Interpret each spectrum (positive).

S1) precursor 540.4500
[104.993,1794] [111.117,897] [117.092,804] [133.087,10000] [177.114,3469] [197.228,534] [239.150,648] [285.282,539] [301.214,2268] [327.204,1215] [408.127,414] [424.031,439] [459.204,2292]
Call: Main product ions: 327.204 C14H31O8+, 239.150 C10H23O6+, 117.092 C6H13O2+, 111.117 C8H15+. C28H62NO8+; most likely C28H58O8 as [M+NH4]+. No structure assigned. Class: Organooxygen compounds. Observed at 9.0 min.
Ranked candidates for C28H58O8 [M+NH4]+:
- CCCCCCCCCCCCCCOCCOCCOCCOCCOCCOCCOCCO, p=0.51
- none of these, p=0.49

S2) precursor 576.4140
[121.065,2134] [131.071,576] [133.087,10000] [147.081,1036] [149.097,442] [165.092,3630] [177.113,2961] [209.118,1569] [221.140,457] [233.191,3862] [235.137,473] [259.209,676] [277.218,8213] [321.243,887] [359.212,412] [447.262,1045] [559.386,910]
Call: Assigned ions: 277.218 C18H29O2+, 233.191 C16H25O+, 133.087 C6H13O3+. Composition C30H58NO9+; not identified further. Class: Benzene and substituted derivatives. Observed at 6.0 min.

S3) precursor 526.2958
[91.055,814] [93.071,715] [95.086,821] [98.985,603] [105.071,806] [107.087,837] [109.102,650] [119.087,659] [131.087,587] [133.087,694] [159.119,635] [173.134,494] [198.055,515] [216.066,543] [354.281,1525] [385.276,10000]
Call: Main product ions: 385.276 C25H37O3+, 354.281 C24H36NO+, 107.087 C8H11+, 95.086 C7H11+. Level 3: LPE 22:6 | C27H44NO7P | [M+H]+. Observed at 6.9 min.

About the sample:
Source: Homo sapiens
Acquired on: LTQ Orbitrap Velos
Preparation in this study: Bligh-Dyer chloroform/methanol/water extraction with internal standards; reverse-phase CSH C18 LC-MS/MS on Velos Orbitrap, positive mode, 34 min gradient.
Run details: treatment: viral protein NSP5 plasmid; strain: HEK293T; material: cells; time: 48 h
Project: A global lipid map reveals host dependency factors conserved across SARS-CoV-2 variants
Tags: SARS-CoV-2, coronavirus, COVID-19, lipidomics, triacylglycerol, lipid droplets
